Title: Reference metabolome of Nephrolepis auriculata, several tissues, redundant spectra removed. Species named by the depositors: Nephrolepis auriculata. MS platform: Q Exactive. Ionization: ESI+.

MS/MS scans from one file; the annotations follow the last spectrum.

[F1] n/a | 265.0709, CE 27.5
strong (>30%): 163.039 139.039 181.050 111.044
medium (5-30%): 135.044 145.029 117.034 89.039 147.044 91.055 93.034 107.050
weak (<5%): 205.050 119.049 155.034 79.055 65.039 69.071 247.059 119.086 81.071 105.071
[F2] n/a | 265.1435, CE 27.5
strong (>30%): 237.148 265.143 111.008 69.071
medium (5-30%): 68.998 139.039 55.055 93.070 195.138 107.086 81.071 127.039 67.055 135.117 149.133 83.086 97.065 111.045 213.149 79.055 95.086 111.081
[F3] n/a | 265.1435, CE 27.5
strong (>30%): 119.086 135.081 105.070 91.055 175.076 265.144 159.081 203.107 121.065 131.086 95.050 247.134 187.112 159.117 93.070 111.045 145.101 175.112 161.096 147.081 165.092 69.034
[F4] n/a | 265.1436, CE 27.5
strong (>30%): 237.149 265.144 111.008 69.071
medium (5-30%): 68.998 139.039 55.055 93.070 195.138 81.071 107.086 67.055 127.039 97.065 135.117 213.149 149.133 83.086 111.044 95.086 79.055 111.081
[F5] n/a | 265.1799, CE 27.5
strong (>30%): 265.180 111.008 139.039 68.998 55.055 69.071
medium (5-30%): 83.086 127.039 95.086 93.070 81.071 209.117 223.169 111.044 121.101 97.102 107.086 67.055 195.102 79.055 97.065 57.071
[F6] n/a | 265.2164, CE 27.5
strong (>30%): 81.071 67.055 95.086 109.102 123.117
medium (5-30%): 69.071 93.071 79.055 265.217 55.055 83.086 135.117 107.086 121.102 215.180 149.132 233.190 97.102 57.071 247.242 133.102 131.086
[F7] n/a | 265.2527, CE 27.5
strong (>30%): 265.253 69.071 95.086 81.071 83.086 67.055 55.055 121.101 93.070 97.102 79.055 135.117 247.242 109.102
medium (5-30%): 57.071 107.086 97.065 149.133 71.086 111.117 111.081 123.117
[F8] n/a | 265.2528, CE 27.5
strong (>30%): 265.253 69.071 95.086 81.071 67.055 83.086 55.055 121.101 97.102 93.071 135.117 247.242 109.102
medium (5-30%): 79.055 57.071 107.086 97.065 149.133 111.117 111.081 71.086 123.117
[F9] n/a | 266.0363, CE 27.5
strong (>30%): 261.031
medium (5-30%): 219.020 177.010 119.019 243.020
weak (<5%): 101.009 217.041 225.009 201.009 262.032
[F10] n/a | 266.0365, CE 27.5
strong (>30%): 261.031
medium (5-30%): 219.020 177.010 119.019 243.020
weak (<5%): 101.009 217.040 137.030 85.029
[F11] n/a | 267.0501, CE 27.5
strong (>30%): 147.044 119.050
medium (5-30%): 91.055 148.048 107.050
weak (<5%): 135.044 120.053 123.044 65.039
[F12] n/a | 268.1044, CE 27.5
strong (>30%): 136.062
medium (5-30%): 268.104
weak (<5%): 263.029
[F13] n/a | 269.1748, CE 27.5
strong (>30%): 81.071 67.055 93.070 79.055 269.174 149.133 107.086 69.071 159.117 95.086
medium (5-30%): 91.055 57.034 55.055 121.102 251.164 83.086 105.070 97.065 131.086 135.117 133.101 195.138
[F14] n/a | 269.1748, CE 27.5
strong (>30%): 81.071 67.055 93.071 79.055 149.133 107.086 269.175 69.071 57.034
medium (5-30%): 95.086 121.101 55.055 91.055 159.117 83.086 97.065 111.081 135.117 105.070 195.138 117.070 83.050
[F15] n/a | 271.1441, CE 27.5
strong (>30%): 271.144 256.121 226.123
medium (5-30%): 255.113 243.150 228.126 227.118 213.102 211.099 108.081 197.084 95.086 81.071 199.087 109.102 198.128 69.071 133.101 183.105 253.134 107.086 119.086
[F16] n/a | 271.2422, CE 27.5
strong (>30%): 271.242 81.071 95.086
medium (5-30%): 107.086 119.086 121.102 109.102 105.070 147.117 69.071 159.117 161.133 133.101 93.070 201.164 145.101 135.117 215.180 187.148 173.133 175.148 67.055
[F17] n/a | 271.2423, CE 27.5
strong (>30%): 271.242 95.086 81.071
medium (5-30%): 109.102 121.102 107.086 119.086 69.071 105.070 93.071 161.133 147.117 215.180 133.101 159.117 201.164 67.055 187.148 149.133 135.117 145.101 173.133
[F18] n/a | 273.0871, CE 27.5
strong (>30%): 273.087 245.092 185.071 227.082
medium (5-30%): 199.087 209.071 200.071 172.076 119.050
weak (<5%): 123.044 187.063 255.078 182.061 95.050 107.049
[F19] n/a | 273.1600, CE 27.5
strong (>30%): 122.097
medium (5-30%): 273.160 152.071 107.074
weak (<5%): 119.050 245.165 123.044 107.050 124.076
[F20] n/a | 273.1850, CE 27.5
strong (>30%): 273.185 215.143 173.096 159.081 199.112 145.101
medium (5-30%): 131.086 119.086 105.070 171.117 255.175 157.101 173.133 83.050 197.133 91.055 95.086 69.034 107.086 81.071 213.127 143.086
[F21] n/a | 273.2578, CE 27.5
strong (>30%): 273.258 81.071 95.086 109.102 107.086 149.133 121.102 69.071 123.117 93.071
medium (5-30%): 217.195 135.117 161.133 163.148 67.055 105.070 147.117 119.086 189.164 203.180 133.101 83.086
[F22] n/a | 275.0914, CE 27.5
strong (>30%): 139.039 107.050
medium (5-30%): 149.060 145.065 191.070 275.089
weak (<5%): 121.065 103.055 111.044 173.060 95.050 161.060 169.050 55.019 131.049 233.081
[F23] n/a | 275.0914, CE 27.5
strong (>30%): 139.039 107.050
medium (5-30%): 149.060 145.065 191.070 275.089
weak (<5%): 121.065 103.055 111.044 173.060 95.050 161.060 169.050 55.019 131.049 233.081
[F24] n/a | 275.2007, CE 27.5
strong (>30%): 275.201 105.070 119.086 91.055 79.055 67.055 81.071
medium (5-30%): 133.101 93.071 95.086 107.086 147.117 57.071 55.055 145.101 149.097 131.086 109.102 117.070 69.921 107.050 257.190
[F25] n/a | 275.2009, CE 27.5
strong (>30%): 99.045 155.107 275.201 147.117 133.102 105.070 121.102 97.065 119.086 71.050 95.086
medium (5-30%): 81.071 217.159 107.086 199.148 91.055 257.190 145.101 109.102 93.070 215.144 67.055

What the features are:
F1 (265.0709): Likely formula C13H12O6 ([M+H]+, ion C13H13O6+).
Peaks: 205.050 = C11H9O4+ (loss of C2H4O2); 181.050 = C9H9O4+ (loss of C4H4O2); 163.039 = C9H7O3+; 155.034 = C7H7O4+; 147.044 = C9H7O2+; 145.029 = C9H5O2+; 139.039 = C7H7O3+; 135.044 = C8H7O2+; 119.049 = C8H7O+; 117.034 = C8H5O+; 111.044 = C6H7O2+; 107.050 = C7H7O+; 93.034 = C6H5O+; 91.055 = C7H7+; 89.039 = C7H5+
Structure candidates for C13H12O6 [M+H]+, most likely first: CC(=O)Oc1ccc(C=CC(=O)O)cc1OC(C)=O (33%); none of these (67%)
F2 (265.1435): The ion is C15H21O4+.
Peaks: 265.143 = precursor; 237.148 = C14H21O3+ (loss of CO); 195.138 = C12H19O2+ (loss of C3H2O2); 149.133 = C11H17+; 139.039 = C7H7O3+; 135.117 = C10H15+; 127.039 = C6H7O3+; 111.081 = C7H11O+; 111.045 = C6H7O2+; 111.008 = C5H3O3+; 107.086 = C8H11+; 97.065 = C6H9O+; 95.086 = C7H11+; 93.070 = C7H9+; 83.086 = C6H11+; 81.071 = C6H9+; 79.055 = C6H7+; 69.071 = C5H9+; 68.998 = C3HO2+; 67.055 = C5H7+; 55.055 = C4H7+
F3 (265.1435): Level 3: related to the [M+H]+ ion of Glechomafuran, Cc1coc2c1CC1OC1(C)CCC1OC1(C)C2, with +O (+15.9949 Da). 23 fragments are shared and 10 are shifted. Likely C15H20O4, observed as [M+H]+. The scaffold is a hypothesis.
Peaks: 265.144 = precursor; 247.134 = C15H19O3+ (loss of H2O); 187.112 = C13H15O+ (loss of C2H6O3); 175.112 = C12H15O+ (loss of C3H6O3); 175.076 = C11H11O2+ (loss of C4H10O2); 165.092 = C10H13O2+; 161.096 = C11H13O+; 159.117 = C12H15+; 159.081 = C11H11O+; 147.081 = C10H11O+; 145.101 = C11H13+; 135.081 = C9H11O+; 131.086 = C10H11+; 121.065 = C8H9O+; 119.086 = C9H11+; 111.045 = C6H7O2+; 105.070 = C8H9+; 95.050 = C6H7O+; 93.070 = C7H9+; 91.055 = C7H7+
F4 (265.1436): The ion is C15H21O4+.
Peaks: 265.144 = precursor; 237.149 = C14H21O3+ (loss of CO); 195.138 = C12H19O2+ (loss of C3H2O2); 149.133 = C11H17+; 139.039 = C7H7O3+; 135.117 = C10H15+; 127.039 = C6H7O3+; 111.081 = C7H11O+; 111.044 = C6H7O2+; 111.008 = C5H3O3+; 107.086 = C8H11+; 97.065 = C6H9O+; 95.086 = C7H11+; 93.070 = C7H9+; 83.086 = C6H11+; 81.071 = C6H9+; 79.055 = C6H7+; 69.071 = C5H9+; 68.998 = C3HO2+; 67.055 = C5H7+; 55.055 = C4H7+
F5 (265.1799): The ion is C16H25O3+.
Peaks: 265.180 = precursor; 223.169 = C14H23O2+ (loss of C2H2O); 209.117 = C12H17O3+ (loss of C4H8); 195.102 = C11H15O3+ (loss of C5H10); 139.039 = C7H7O3+; 127.039 = C6H7O3+; 121.101 = C9H13+; 111.044 = C6H7O2+; 111.008 = C5H3O3+; 107.086 = C8H11+; 97.102 = C7H13+; 97.065 = C6H9O+; 95.086 = C7H11+; 93.070 = C7H9+; 83.086 = C6H11+; 81.071 = C6H9+; 79.055 = C6H7+; 69.071 = C5H9+; 68.998 = C3HO2+; 67.055 = C5H7+; 57.071 = C4H9+; 55.055 = C4H7+
Structure candidates for C16H24O3 [M+H]+, most likely first: 4-hydroxy-6-undec-10-enylpyran-2-one, C=CCCCCCCCCCc1cc(O)cc(=O)o1 (15%); none of these (85%)
F6 (265.2164): The ion is C17H29O2+. Class: Fatty Acyls. Estimated probability 1.00.
Peaks: 265.217 = precursor; 233.190 = C16H25O+ (loss of CH4O); 215.180 = C16H23+ (loss of CH6O2); 149.132 = C11H17+; 135.117 = C10H15+; 133.102 = C10H13+; 131.086 = C10H11+; 123.117 = C9H15+; 121.102 = C9H13+; 109.102 = C8H13+; 107.086 = C8H11+; 97.102 = C7H13+; 95.086 = C7H11+; 93.071 = C7H9+; 83.086 = C6H11+; 81.071 = C6H9+; 79.055 = C6H7+; 69.071 = C5H9+; 67.055 = C5H7+; 57.071 = C4H9+; 55.055 = C4H7+
F7 (265.2527): Likely formula C18H34O2 ([M+H-H2O]+, ion C18H33O+). Class: Fatty Acyls.
Peaks: 265.253 = precursor; 247.242 = C18H31+ (loss of H2O); 149.133 = C11H17+; 135.117 = C10H15+; 123.117 = C9H15+; 121.101 = C9H13+; 111.117 = C8H15+; 111.081 = C7H11O+; 109.102 = C8H13+; 107.086 = C8H11+; 97.102 = C7H13+; 97.065 = C6H9O+; 95.086 = C7H11+; 93.070 = C7H9+; 83.086 = C6H11+; 81.071 = C6H9+; 79.055 = C6H7+; 71.086 = C5H11+; 69.071 = C5H9+; 67.055 = C5H7+; 57.071 = C4H9+; 55.055 = C4H7+
F8 (265.2528): Likely formula C18H34O2 ([M+H-H2O]+, ion C18H33O+). Class: Fatty Acyls.
Peaks: 265.253 = precursor; 247.242 = C18H31+ (loss of H2O); 149.133 = C11H17+; 135.117 = C10H15+; 123.117 = C9H15+; 121.101 = C9H13+; 111.117 = C8H15+; 111.081 = C7H11O+; 109.102 = C8H13+; 107.086 = C8H11+; 97.102 = C7H13+; 97.065 = C6H9O+; 95.086 = C7H11+; 93.071 = C7H9+; 83.086 = C6H11+; 81.071 = C6H9+; 79.055 = C6H7+; 71.086 = C5H11+; 69.071 = C5H9+; 67.055 = C5H7+; 57.071 = C4H9+; 55.055 = C4H7+
F9 (266.0363): Not annotated.
F10 (266.0365): Not annotated.
F11 (267.0501): Likely formula C12H10O7 ([M+H]+, ion C12H11O7+).
Peaks: 147.044 = C9H7O2+; 135.044 = C8H7O2+; 119.050 = C8H7O+; 107.050 = C7H7O+; 91.055 = C7H7+
F12 (268.1044): The ion is C10H14N5O4+. Estimated probability 0.93.
Peaks: 268.104 = precursor; 136.062 = C5H6N5+
Structure candidates for C10H13N5O4 [M+H]+, most likely first: 2-(hydroxymethyl)-5-(2-imino-1H-purin-9-yl)oxolane-3,4-diol, N=c1nc2c(c[nH]1)ncn2C1OC(CO)C(O)C1O (26%); Adenosine, Nc1ncnc2c1ncn2C1OC(CO)C(O)C1O (8%); Nc1nncc2c1ncn2C1OC(CO)C(O)C1O (4%); none of these (62%)
F13 (269.1748): The ion is C15H25O4+.
Peaks: 269.174 = precursor; 251.164 = C15H23O3+ (loss of H2O); 195.138 = C12H19O2+ (loss of C3H6O2); 159.117 = C12H15+; 149.133 = C11H17+; 135.117 = C10H15+; 133.101 = C10H13+; 131.086 = C10H11+; 121.102 = C9H13+; 107.086 = C8H11+; 105.070 = C8H9+; 97.065 = C6H9O+; 95.086 = C7H11+; 93.070 = C7H9+; 91.055 = C7H7+; 83.086 = C6H11+; 81.071 = C6H9+; 79.055 = C6H7+; 69.071 = C5H9+; 67.055 = C5H7+; 57.034 = C3H5O+; 55.055 = C4H7+
F14 (269.1748): The ion is C15H25O4+.
Peaks: 269.175 = precursor; 195.138 = C12H19O2+ (loss of C3H6O2); 159.117 = C12H15+; 149.133 = C11H17+; 135.117 = C10H15+; 121.101 = C9H13+; 117.070 = C9H9+; 111.081 = C7H11O+; 107.086 = C8H11+; 105.070 = C8H9+; 97.065 = C6H9O+; 95.086 = C7H11+; 93.071 = C7H9+; 91.055 = C7H7+; 83.086 = C6H11+; 83.050 = C5H7O+; 81.071 = C6H9+; 79.055 = C6H7+; 69.071 = C5H9+; 67.055 = C5H7+; 57.034 = C3H5O+; 55.055 = C4H7+
F15 (271.1441): Likely formula C16H18N2O2 ([M+H]+, ion C16H19N2O2+). Estimated probability 0.95.
Peaks: 271.144 = precursor; 256.121 = C15H16N2O2+•; 255.113 = C15H15N2O2+ (loss of CH4); 253.134 = C16H17N2O+ (loss of H2O); 243.150 = C15H19N2O+ (loss of CO); 228.126 = C14H16N2O+•; 227.118 = C14H15N2O+ (loss of C2H4O); 226.123 = C15H16NO+ (loss of CH3NO); 213.102 = C13H13N2O+ (loss of C3H6O); 211.099 = C14H13NO+•; 199.087 = C12H11N2O+ (loss of C4H8O); 198.128 = C14H16N+ (loss of C2H3NO2); 197.084 = C13H11NO+•; 183.105 = C13H13N+•; 133.101 = C10H13+; 119.086 = C9H11+; 109.102 = C8H13+; 108.081 = C7H10N+; 107.086 = C8H11+; 95.086 = C7H11+; 81.071 = C6H9+; 69.071 = C5H9+
F16 (271.2422): The ion is C20H31+. Estimated probability 1.00.
Peaks: 271.242 = precursor; 215.180 = C16H23+ (loss of C4H8); 201.164 = C15H21+ (loss of C5H10); 187.148 = C14H19+ (loss of C6H12); 175.148 = C13H19+ (loss of C7H12); 173.133 = C13H17+ (loss of C7H14); 161.133 = C12H17+; 159.117 = C12H15+; 147.117 = C11H15+; 145.101 = C11H13+; 135.117 = C10H15+; 133.101 = C10H13+; 121.102 = C9H13+; 119.086 = C9H11+; 109.102 = C8H13+; 107.086 = C8H11+; 105.070 = C8H9+; 95.086 = C7H11+; 93.070 = C7H9+; 81.071 = C6H9+; 69.071 = C5H9+; 67.055 = C5H7+
F17 (271.2423): The ion is C20H31+. Estimated probability 1.00.
Peaks: 271.242 = precursor; 215.180 = C16H23+ (loss of C4H8); 201.164 = C15H21+ (loss of C5H10); 187.148 = C14H19+ (loss of C6H12); 173.133 = C13H17+ (loss of C7H14); 161.133 = C12H17+; 159.117 = C12H15+; 149.133 = C11H17+; 147.117 = C11H15+; 145.101 = C11H13+; 135.117 = C10H15+; 133.101 = C10H13+; 121.102 = C9H13+; 119.086 = C9H11+; 109.102 = C8H13+; 107.086 = C8H11+; 105.070 = C8H9+; 95.086 = C7H11+; 93.071 = C7H9+; 81.071 = C6H9+; 69.071 = C5H9+; 67.055 = C5H7+
F18 (273.0871): Likely formula C14H12N2O4 ([M+H]+, ion C14H13N2O4+).
Peaks: 273.087 = precursor; 255.078 = C14H11N2O3+ (loss of H2O); 245.092 = C13H13N2O3+ (loss of CO); 227.082 = C13H11N2O2+ (loss of CH2O2); 209.071 = C13H9N2O+ (loss of CH2O2 + H2O); 200.071 = C12H10NO2+ (loss of C2H3NO2); 199.087 = C12H11N2O+ (loss of C2H2O3); 185.071 = C11H9N2O+ (loss of C3H4O3); 172.076 = C11H10NO+; 123.044 = C7H7O2+; 119.050 = C8H7O+
F19 (273.1600): The ion is C16H21N2O2+. Estimated probability 0.99.
Peaks: 273.160 = precursor; 152.071 = C8H10NO2+; 122.097 = C8H12N+; 119.050 = C8H7O+
F20 (273.1850): The ion is C18H25O2+. Estimated probability 1.00.
Peaks: 273.185 = precursor; 255.175 = C18H23O+ (loss of H2O); 215.143 = C15H19O+ (loss of C3H6O); 213.127 = C15H17O+ (loss of C3H8O); 199.112 = C14H15O+ (loss of C4H10O); 197.133 = C15H17+ (loss of C3H8O2); 173.133 = C13H17+; 173.096 = C12H13O+; 171.117 = C13H15+; 159.081 = C11H11O+; 157.101 = C12H13+; 145.101 = C11H13+; 143.086 = C11H11+; 131.086 = C10H11+; 119.086 = C9H11+; 107.086 = C8H11+; 105.070 = C8H9+; 95.086 = C7H11+; 91.055 = C7H7+; 83.050 = C5H7O+; 81.071 = C6H9+; 69.034 = C4H5O+
F21 (273.2578): The ion is C20H33+.
Peaks: 273.258 = precursor; 217.195 = C16H25+ (loss of C4H8); 203.180 = C15H23+ (loss of C5H10); 189.164 = C14H21+ (loss of C6H12); 163.148 = C12H19+; 161.133 = C12H17+; 149.133 = C11H17+; 147.117 = C11H15+; 135.117 = C10H15+; 133.101 = C10H13+; 123.117 = C9H15+; 121.102 = C9H13+; 119.086 = C9H11+; 109.102 = C8H13+; 107.086 = C8H11+; 105.070 = C8H9+; 95.086 = C7H11+; 93.071 = C7H9+; 83.086 = C6H11+; 81.071 = C6H9+; 69.071 = C5H9+; 67.055 = C5H7+
F22 (275.0914): [M+H]+, C15H14O5, Oc1ccc(C2Oc3cc(O)cc(O)c3CC2O)cc1, Afzelechin [level 2]. Class: Flavonoids.
Peaks: 275.089 = precursor; 191.070 = C11H11O3+ (loss of C4H4O2); 173.060 = C11H9O2+; 169.050 = C8H9O4+; 161.060 = C10H9O2+; 149.060 = C9H9O2+; 145.065 = C10H9O+; 139.039 = C7H7O3+; 121.065 = C8H9O+; 111.044 = C6H7O2+; 107.050 = C7H7O+ hydroxybenzyl; 103.055 = C8H7+; 95.050 = C6H7O+
F23 (275.0914): Putatively Afzelechin (C15H14O5, [M+H]+): Oc1ccc(C2Oc3cc(O)cc(O)c3CC2O)cc1. Class: Phenylpropanoids and polyketides > Flavonoids.
Peaks: 275.089 = precursor; 191.070 = C11H11O3+ (loss of C4H4O2); 173.060 = C11H9O2+; 169.050 = C8H9O4+; 161.060 = C10H9O2+; 149.060 = C9H9O2+; 145.065 = C10H9O+; 139.039 = C7H7O3+; 121.065 = C8H9O+; 111.044 = C6H7O2+; 107.050 = C7H7O+ hydroxybenzyl; 103.055 = C8H7+; 95.050 = C6H7O+
F24 (275.2007): The ion is C18H27O2+. Class: Fatty Acyls.
Peaks: 275.201 = precursor; 257.190 = C18H25O+ (loss of H2O); 149.097 = C10H13O+; 147.117 = C11H15+; 145.101 = C11H13+; 133.101 = C10H13+; 131.086 = C10H11+; 119.086 = C9H11+; 117.070 = C9H9+; 109.102 = C8H13+; 107.086 = C8H11+; 107.050 = C7H7O+; 105.070 = C8H9+; 95.086 = C7H11+; 93.071 = C7H9+; 91.055 = C7H7+; 81.071 = C6H9+; 79.055 = C6H7+; 67.055 = C5H7+; 57.071 = C4H9+; 55.055 = C4H7+
F25 (275.2009): The ion is C18H27O2+. Estimated probability 1.00.
Peaks: 275.201 = precursor; 257.190 = C18H25O+ (loss of H2O); 217.159 = C15H21O+ (loss of C3H6O); 215.144 = C15H19O+ (loss of C3H8O); 199.148 = C15H19+ (loss of C3H8O2); 155.107 = C9H15O2+; 147.117 = C11H15+; 145.101 = C11H13+; 133.102 = C10H13+; 121.102 = C9H13+; 119.086 = C9H11+; 109.102 = C8H13+; 107.086 = C8H11+; 105.070 = C8H9+; 99.045 = C5H7O2+; 97.065 = C6H9O+; 95.086 = C7H11+; 93.070 = C7H9+; 91.055 = C7H7+; 81.071 = C6H9+; 71.050 = C4H7O+; 67.055 = C5H7+
